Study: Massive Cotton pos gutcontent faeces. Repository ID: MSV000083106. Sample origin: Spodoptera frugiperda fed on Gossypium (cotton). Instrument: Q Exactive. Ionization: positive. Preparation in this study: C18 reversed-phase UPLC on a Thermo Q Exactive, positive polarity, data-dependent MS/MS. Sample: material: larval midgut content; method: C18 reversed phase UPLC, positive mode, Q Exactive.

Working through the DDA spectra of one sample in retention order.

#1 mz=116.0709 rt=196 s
- 56.9654 | 7
- 60.0452 | 6 "C2H6NO+"
- 70.0658 | 100 "C4H8N+"
- 74.0608 | 7 "C3H8NO+"
- 74.9382 | 11
- 84.0815 | 8
- 85.0847 | 13
- 92.9488 | 8
- 104.1226 | 7
- 116.0710 | 47 "C5H10NO2+ (precursor)"
What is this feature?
Composition C5H10NO2+; not identified further. Likely class: Carboxylic acids and derivatives. Possibly formed in the source. Estimated probability 0.99.

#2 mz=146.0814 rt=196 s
- 60.0564 | 22
- 86.0607 | 63 "C4H8NO+"
- 87.0447 | 100 "C4H7O2+"
- 87.0640 | 14
- 88.0479 | 10
- 101.0602 | 16 "C5H9O2+"
- 104.0711 | 30 "C4H10NO2+"
- 111.0557 | 13
- 128.0822 | 18
- 129.0659 | 7
Which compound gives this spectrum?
Composition C6H12NO3+; not identified further. Estimated probability 1.00.

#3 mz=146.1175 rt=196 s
- 60.0564 | 19
- 86.0607 | 61 "C4H8NO+"
- 87.0447 | 100 "C4H7O2+"
- 88.0480 | 9
- 101.0602 | 19 "C5H9O2+"
- 104.0710 | 30 "C4H10NO2+"
- 111.0558 | 9
- 128.0822 | 24
- 128.1073 | 7 "C7H14NO+"
- 146.1177 | 41 "C7H16NO2+ (precursor)"
Best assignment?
Composition C7H16NO2+; not identified further. Estimated probability 1.00.

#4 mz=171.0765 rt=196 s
- 72.0450 | 11 "C3H6NO+"
- 83.0860 | 3 "C6H11+"
- 84.0450 | 56 "C4H6NO+"
- 89.0715 | 21 "C3H9N2O+"
- 110.0130 | 3
- 119.0180 | 5
- 125.0713 | 11 "C6H9N2O+"
- 130.0171 | 5
- 130.0502 | 65 "C5H8NO3+"
- 171.0765 | 100 "C7H11N2O3+ (precursor)"
What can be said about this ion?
Composition C7H11N2O3+; not identified further. Possibly formed in the source. Estimated probability 1.00.

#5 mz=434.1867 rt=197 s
- 61.0291 | 14 "C2H5O2+"
- 75.0447 | 20 "C3H7O2+"
- 85.0290 | 32 "C4H5O2+"
- 91.0396 | 47 "C3H7O3+"
- 93.0552 | 68 "C3H9O3+"
- 97.0289 | 22 "C5H5O2+"
- 127.0393 | 24 "C6H7O3+"
- 145.0497 | 45 "C6H9O4+"
- 163.0602 | 100 "C6H11O5+"
- 255.1071 | 26
Which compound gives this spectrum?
Likely formula C15H28O13 ([M+NH4]+, ion C15H32NO13+). Likely class: Glycerolipids. Estimated probability 0.99.
Candidates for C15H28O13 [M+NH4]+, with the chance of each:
  OCC(O)COC1OC(COC2OC(CO)C(O)C(O)C2O)C(O)C(O)C1O (9%)
  OCC1OC(OCC(O)COC2OC(CO)C(O)C(O)C2O)C(O)C(O)C1O (5%)
  2-(D-glucopyranosyloxy)-3-hydroxypropyl D-galactopyranoside, OCC(COC1OC(CO)C(O)C(O)C1O)OC1OC(CO)C(O)C(O)C1O (4%)
  none of these (82%)

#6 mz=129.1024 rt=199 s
- 70.0658 | 100 "C4H8N+"
- 71.0499 | 4 "C4H7O+"
- 83.0610 | 6 "C4H7N2+"
- 97.0402 | 8
- 111.0921 | 22 "C6H11N2+"
- 112.0396 | 4
- 129.1025 | 13 "C6H13N2O+ (precursor)"
Identity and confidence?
Likely formula C6H12N2O ([M+H]+, ion C6H13N2O+). Estimated probability 0.76.

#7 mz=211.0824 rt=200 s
- 104.1074 | 3
- 123.0794 | 16 "C6H9N3+•"
- 124.0509 | 4 "C5H6N3O+"
- 124.0873 | 5 "C6H10N3+"
- 153.1022 | 3
- 155.9906 | 4
- 165.0772 | 11 "C7H9N4O+"
- 168.0769 | 24 "C7H10N3O2+"
- 184.0735 | 4
- 211.0826 | 100 "C8H11N4O3+ (precursor)"
What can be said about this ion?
Composition C8H11N4O3+; not identified further. Estimated probability 0.98.

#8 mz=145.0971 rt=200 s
- 59.0611 | 13 "C2H7N2+"
- 69.0341 | 5 "C4H5O+"
- 85.0290 | 12 "C4H5O2+"
- 86.0607 | 50 "C4H8NO+"
- 87.0446 | 39 "C4H7O2+"
- 104.0709 | 6 "C4H10NO2+"
- 122.0194 | 14
- 127.0869 | 9 "C6H11N2O+"
- 133.0437 | 6
- 145.0973 | 100 "C6H13N2O2+ (precursor)"
Best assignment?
Likely formula C6H12N2O2 ([M+H]+, ion C6H13N2O2+). Likely class: Carboxylic acids and derivatives. Estimated probability 0.97.
Candidates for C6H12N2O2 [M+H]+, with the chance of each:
  CC(N)=NCCCC(=O)O (in silico) (12%)
  none of these (88%)

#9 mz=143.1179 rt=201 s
- 57.0706 | 4 "C4H9+"
- 59.0611 | 15 "C2H7N2+"
- 67.0549 | 10 "C5H7+"
- 70.0658 | 20 "C4H8N+"
- 84.0814 | 55 "C5H10N+"
- 85.0654 | 29 "C5H9O+"
- 116.0709 | 11
- 125.1076 | 4 "C7H13N2+"
- 143.1180 | 100 "C7H15N2O+ (precursor)"
What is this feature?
Composition C7H15N2O+; not identified further. Estimated probability 1.00.

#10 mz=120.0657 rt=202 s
- 56.0502 | 42 "C3H6N+"
- 74.0607 | 100 "C3H8NO+"
- 84.0814 | 6
- 102.0555 | 24 "C4H8NO2+"
- 116.9638 | 15
- 120.0658 | 10 "C4H10NO3+ (precursor)"
Identity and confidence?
Likely formula C4H9NO3 ([M+H]+, ion C4H10NO3+). Estimated probability 0.99.
Candidates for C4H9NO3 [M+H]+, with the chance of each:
  threonine, CC(O)C(N)C(=O)O (14%)
  none of these (86%)

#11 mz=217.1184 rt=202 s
- 70.0658 | 29 "C4H8N+"
- 74.0607 | 25 "C3H8NO+"
- 113.0713 | 13 "C5H9N2O+"
- 115.0869 | 21 "C5H11N2O+"
- 116.0709 | 100 "C5H10NO2+"
- 157.0973 | 32 "C7H13N2O2+"
- 158.0813 | 95 "C7H12NO3+"
- 158.0922 | 16
- 175.1190 | 30
- 200.1030 | 47
Best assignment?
Likely formula C9H16N2O4 ([M+H]+, ion C9H17N2O4+). Likely class: Carboxylic acids and derivatives. Estimated probability 0.95.
Candidates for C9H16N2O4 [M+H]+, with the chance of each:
  2,5-Bis(acetylamino)pentanoic acid, CC(=O)NCCCC(NC(C)=O)C(=O)O (12%)
  5-amino-2-(diacetylamino)pentanoic acid, CC(=O)N(C(C)=O)C(CCCN)C(=O)O (4%)
  none of these (84%)

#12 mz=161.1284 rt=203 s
- 59.0611 | 6 "C2H7N2+"
- 74.0607 | 6 "C3H8NO+"
- 84.0814 | 36 "C5H10N+"
- 85.0654 | 11 "C5H9O+"
- 99.0558 | 9 "C4H7N2O+"
- 117.0661 | 6 "C4H9N2O2+"
- 120.0810 | 14
- 133.0348 | 24
- 143.1180 | 100 "C7H15N2O+"
- 161.1285 | 31 "C7H17N2O2+ (precursor)"
What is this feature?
Composition C7H17N2O2+; not identified further. Estimated probability 1.00.

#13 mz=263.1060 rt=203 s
- 56.0502 | 11 "C3H6N+"
- 70.0659 | 14 "C4H8N+"
- 72.0815 | 5 "C4H10N+"
- 125.0712 | 16 "C6H9N2O+"
- 128.0707 | 6 "C6H10NO2+"
- 171.0765 | 38 "C7H11N2O3+"
- 181.0973 | 55 "C9H13N2O2+"
- 199.1078 | 100 "C9H15N2O3+"
- 245.0956 | 24 "C10H17N2O3S+"
- 263.1061 | 25 "C10H19N2O4S+ (precursor)"
Best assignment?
Likely formula C10H18N2O4S ([M+H]+, ion C10H19N2O4S+). Likely class: Carboxylic acids and derivatives. Estimated probability 0.98.
Candidates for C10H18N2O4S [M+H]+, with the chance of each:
  CS(=O)CCC(N)C(=O)N1CCCC1C(=O)O (in silico) (15%)
  none of these (85%)

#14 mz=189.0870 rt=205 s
- 84.0450 | 30 "C4H6NO+"
- 85.0290 | 4 "C4H5O2+"
- 102.0554 | 19 "C4H8NO2+"
- 130.0501 | 26 "C5H8NO3+"
- 143.0816 | 8 "C6H11N2O2+"
- 144.0657 | 8 "C6H10NO3+"
- 148.0605 | 7 "C5H10NO4+"
- 171.0765 | 7 "C7H11N2O3+"
- 172.0800 | 4
- 189.0871 | 100 "C7H13N2O4+ (precursor)"
What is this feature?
Likely formula C7H12N2O4 ([M+H]+, ion C7H13N2O4+). Likely class: Carboxylic acids and derivatives. Estimated probability 0.97.
Candidates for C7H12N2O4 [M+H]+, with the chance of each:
  2-(1-aminoethylideneamino)pentanedioic acid, CC(N)=NC(CCC(=O)O)C(=O)O (44%)
  2-(ethyldiazenyl)pentanedioic acid, CCN=NC(CCC(=O)O)C(=O)O (6%)
  2-(methyliminomethylamino)pentanedioic acid, CN=CNC(CCC(=O)O)C(=O)O (5%)
  none of these (45%)

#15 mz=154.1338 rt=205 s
- 55.0549 | 5 "C4H7+"
- 59.0611 | 20 "C2H7N2+"
- 72.0814 | 100 "C4H10N+"
- 96.0813 | 66 "C6H10N+"
- 113.1077 | 73 "C6H13N2+"
- 135.9455 | 9
- 137.1072 | 4 "C8H13N2+"
- 154.1340 | 51 "C8H16N3+ (precursor)"
Best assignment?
Composition C8H16N3+; not identified further. Estimated probability 1.00.

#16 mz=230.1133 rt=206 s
- 70.0658 | 5 "C4H8N+"
- 113.1077 | 100 "C6H13N2+"
- 116.0710 | 13 "C5H10NO2+"
- 118.0866 | 58 "C5H12NO2+"
- 126.0917 | 4 "C7H12NO+"
- 171.0765 | 18 "C7H11N2O3+"
- 172.0969 | 14 "C8H14NO3+"
- 195.0765 | 16 "C9H11N2O3+"
- 196.0605 | 43
- 213.0871 | 17 "C9H13N2O4+"
Best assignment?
Likely formula C9H15N3O4 ([M+H]+, ion C9H16N3O4+). Likely class: Carboxylic acids and derivatives. Estimated probability 1.00.
Candidates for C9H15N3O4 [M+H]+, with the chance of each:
  asparagylproline, NC(=O)CC(N)C(=O)N1CCCC1C(=O)O (21%)
  none of these (79%)

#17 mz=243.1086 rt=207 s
- 59.0611 | 33 "C2H7N2+"
- 123.0794 | 7
- 126.0664 | 5 "C5H8N3O+"
- 142.0500 | 6 "C6H8NO3+"
- 165.0771 | 5 "C7H9N4O+"
- 167.0928 | 7 "C7H11N4O+"
- 168.0768 | 12 "C7H10N3O2+"
- 185.0558 | 11 "C7H9N2O4+"
- 211.0826 | 100 "C8H11N4O3+"
- 243.1089 | 25 "C9H15N4O4+ (precursor)"
What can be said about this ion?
Composition C9H15N4O4+; not identified further. Estimated probability 0.99.

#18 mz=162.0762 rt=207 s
- 56.0502 | 37 "C3H6N+"
- 74.0607 | 16 "C3H8NO+"
- 84.9603 | 31
- 98.0606 | 18 "C5H8NO+"
- 102.0554 | 100 "C4H8NO2+"
- 116.0709 | 16 "C5H10NO2+"
- 117.9800 | 8
- 120.0658 | 27 "C4H10NO3+"
- 144.0657 | 17 "C6H10NO3+"
- 162.0763 | 12 "C6H12NO4+ (precursor)"
What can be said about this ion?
Likely formula C6H11NO4 ([M+H]+, ion C6H12NO4+). Likely class: Carboxylic acids and derivatives. Estimated probability 0.98.
Candidates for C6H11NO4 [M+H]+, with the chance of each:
  N-acetyl-threonine, CC(=O)NC(C(=O)O)C(C)O (15%)
  O-acetyl-threonine, CC(=O)OC(C)C(N)C(=O)O (5%)
  none of these (80%)

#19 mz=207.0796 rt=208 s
- 56.0502 | 13 "C3H6N+"
- 59.0611 | 13 "C2H7N2+"
- 98.0605 | 19 "C5H8NO+"
- 115.0506 | 11 "C4H7N2O2+"
- 131.0163 | 18 "C5H7O2S+"
- 141.0660 | 34 "C6H9N2O2+"
- 143.0816 | 100 "C6H11N2O2+"
- 189.0693 | 9 "C7H13N2O2S+"
- 190.0535 | 10 "C7H12NO3S+"
- 207.0798 | 52 "C7H15N2O3S+ (precursor)"
Identity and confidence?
Likely formula C7H14N2O3S ([M+H]+, ion C7H15N2O3S+). Estimated probability 0.94.

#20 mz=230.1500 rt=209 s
- 84.0814 | 21 "C5H10N+"
- 113.1077 | 9 "C6H13N2+"
- 118.0866 | 6 "C5H12NO2+"
- 126.0917 | 23 "C7H12NO+"
- 129.1026 | 5 "C6H13N2O+"
- 130.0865 | 23 "C6H12NO2+"
- 172.0969 | 48 "C8H14NO3+"
- 196.0606 | 6
- 213.1235 | 5 "C10H17N2O3+"
- 230.1501 | 100 "C10H20N3O3+ (precursor)"
Best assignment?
Likely formula C10H19N3O3 ([M+H]+, ion C10H20N3O3+). Estimated probability 0.81.
Candidates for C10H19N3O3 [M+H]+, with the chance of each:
  CC(=N)NCCCCC(NC(C)=O)C(=O)O (in silico) (18%)
  none of these (82%)

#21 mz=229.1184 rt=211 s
- 70.0659 | 8 "C4H8N+"
- 72.0815 | 61 "C4H10N+"
- 84.0450 | 53 "C4H6NO+"
- 86.0971 | 6 "C5H12N+"
- 118.0866 | 52 "C5H12NO2+"
- 138.0913 | 4 "C8H12NO+"
- 155.1180 | 6 "C8H15N2O+"
- 183.1130 | 100 "C9H15N2O2+"
- 229.1189 | 17 "C10H17N2O4+ (precursor)"
Which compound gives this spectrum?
Composition C10H17N2O4+; not identified further. Likely class: Carboxylic acids and derivatives. Estimated probability 1.00.
Candidates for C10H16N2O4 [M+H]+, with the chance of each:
  Pyroglutamylvaline, CC(C)C(NC(=O)C1CCC(=O)N1)C(=O)O (29%)
  3-(3,6-dioxo-5-propan-2-ylpiperazin-2-yl)propanoic acid, CC(C)C1NC(=O)C(CCC(=O)O)NC1=O (7%)
  none of these (64%)

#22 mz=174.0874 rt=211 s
- 59.0611 | 11 "C2H7N2+"
- 60.0564 | 12
- 70.0658 | 100 "C4H8N+"
- 71.0498 | 25 "C4H7O+"
- 87.0559 | 20 "C3H7N2O+"
- 113.9640 | 19
- 114.0553 | 52 "C5H8NO2+"
- 132.9584 | 15
- 157.0608 | 11 "C6H9N2O3+"
- 174.0876 | 75 "C6H12N3O3+ (precursor)"
Best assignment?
Likely formula C6H11N3O3 ([M+H]+, ion C6H12N3O3+). Estimated probability 0.83.
Candidates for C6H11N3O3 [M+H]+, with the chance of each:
  2-oxoarginine, N=C(N)NCCCC(=O)C(=O)O (18%)
  none of these (82%)

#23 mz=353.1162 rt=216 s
- 61.0404 | 100
- 74.0243 | 5 "C2H4NO2+"
- 117.0298 | 19 "C3H5N2O3+"
- 134.0562 | 52 "C3H8N3O3+"
- 177.0620 | 64 "C4H9N4O4+"
Identity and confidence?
Composition C8H17N8O8+; not identified further. Likely class: Carboxylic acids and derivatives. Estimated probability 0.98.

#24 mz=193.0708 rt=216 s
- 69.0342 | 40 "C4H5O+"
- 73.0291 | 100 "C3H5O2+"
- 95.0498 | 52 "C6H7O+"
- 101.0238 | 96 "C4H5O3+"
- 111.0080 | 34 "C5H3O3+"
- 111.0445 | 76 "C6H7O2+"
- 129.0184 | 36 "C5H5O4+"
- 129.0549 | 73 "C6H9O3+"
- 139.0391 | 33 "C7H7O3+"
- 147.0653 | 34 "C6H11O4+"
Which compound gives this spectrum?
Composition C7H13O6+; not identified further. Estimated probability 1.00.

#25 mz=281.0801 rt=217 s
- 88.0221 | 11 "C3H6NS+"
- 88.0400 | 11 "C3H6NO2+"
- 98.0605 | 18 "C5H8NO+"
- 130.0503 | 8 "C5H8NO3+"
- 144.0656 | 100 "C6H10NO3+"
- 152.0378 | 32 "C4H10NO3S+"
- 176.0378 | 24 "C6H10NO3S+"
- 177.0363 | 8
- 194.0485 | 24 "C6H12NO4S+"
- 281.0799 | 9 "C9H17N2O6S+ (precursor)"
Identity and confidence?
Likely formula C9H16N2O6S ([M+H]+, ion C9H17N2O6S+). Likely class: Carboxylic acids and derivatives. Estimated probability 0.99.
Candidates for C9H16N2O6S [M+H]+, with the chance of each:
  2-acetamido-4-(2-amino-2-carboxyethyl)sulfinylbutanoic acid, CC(=O)NC(CCS(=O)CC(N)C(=O)O)C(=O)O (in silico) (17%)
  none of these (83%)

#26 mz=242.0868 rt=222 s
- 99.0445 | 12 "C5H7O2+"
- 111.0080 | 11 "C5H3O3+"
- 115.0392 | 26 "C5H7O3+"
- 125.0235 | 6 "C6H5O3+"
- 133.0494 | 6 "C5H9O4+"
- 143.0340 | 100 "C6H7O4+"
- 159.9694 | 6
- 161.0447 | 14 "C6H9O5+"
- 182.9025 | 10
- 207.0498 | 13 "C7H11O7+"
Annotation?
Likely formula C7H12O8 ([M+NH4]+, ion C7H16NO8+). Likely class: Organooxygen compounds. Estimated probability 1.00.
Candidates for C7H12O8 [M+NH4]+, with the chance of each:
  2,3,5-trihydroxy-4-methoxyhexanedioic acid, COC(C(O)C(=O)O)C(O)C(O)C(=O)O (5%)
  O=COCC(O)C(O)C(O)C(O)C(=O)O (in silico) (5%)
  2,3,4-trihydroxy-5-methoxyhexanedioic acid, COC(C(=O)O)C(O)C(O)C(O)C(=O)O (in silico) (3%)
  none of these (87%)

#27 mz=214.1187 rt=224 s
- 70.0658 | 19 "C4H8N+"
- 99.0558 | 100 "C4H7N2O+"
- 116.0709 | 72 "C5H10NO2+"
- 128.0709 | 12 "C6H10NO2+"
- 134.0604 | 10 "C8H8NO+"
- 156.0656 | 72 "C7H10NO3+"
- 173.0007 | 15
- 180.0660 | 10
- 197.0921 | 90 "C9H13N2O3+"
- 214.1183 | 39 "C9H16N3O3+ (precursor)"
Annotation?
Likely formula C9H15N3O3 ([M+H]+, ion C9H16N3O3+). Likely class: Carboxylic acids and derivatives. Estimated probability 0.96.

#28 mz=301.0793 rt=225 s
- 60.0451 | 4 "C2H6NO+"
- 83.0610 | 13 "C4H7N2+"
- 84.0451 | 5 "C4H6NO+"
- 88.0399 | 12 "C3H6NO2+"
- 98.9846 | 7 "H4O4P+"
- 112.0397 | 26 "C5H6NO2+"
- 129.0661 | 100 "C5H9N2O2+"
- 147.0765 | 39 "C5H11N2O3+"
- 173.0213 | 6 "C3H10O6P+"
- 301.0795 | 26 "C8H18N2O8P+ (precursor)"
Identity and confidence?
Composition C8H18N2O8P+; not identified further. This ion alone may not settle the call. Estimated probability 0.97.

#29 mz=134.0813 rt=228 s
- 70.0658 | 39 "C4H8N+"
- 72.0450 | 8 "C3H6NO+"
- 88.0763 | 74 "C4H10NO+"
- 106.0867 | 100 "C4H12NO2+"
- 116.0710 | 66 "C5H10NO2+"
- 134.0815 | 13 "C5H12NO3+ (precursor)"
What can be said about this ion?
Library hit: N,N-Bis(2-hydroxyethyl)formamide; C5H11NO3; [M+H]+; O=CN(CCO)CCO.

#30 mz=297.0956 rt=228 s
- 70.0658 | 15 "C4H8N+"
- 115.0869 | 17 "C5H11N2O+"
- 192.0534 | 66 "C5H11N3O3P+"
- 234.0639 | 26 "C7H13N3O4P+"
- 238.0588 | 36 "C6H13N3O5P+"
- 255.0853 | 29 "C6H16N4O5P+"
- 262.0587 | 22 "C8H13N3O5P+"
- 279.0852 | 22 "C8H16N4O5P+"
- 280.0695 | 23 "C8H15N3O6P+"
- 297.0959 | 100 "C8H18N4O6P+ (precursor)"
Annotation?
Likely formula C8H17N4O6P ([M+H]+, ion C8H18N4O6P+). Estimated probability 0.98.
Candidates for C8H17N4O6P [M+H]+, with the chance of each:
  CC(=O)NC(CCCN=C(N)NP(=O)(O)O)C(=O)O (in silico) (20%)
  none of these (80%)
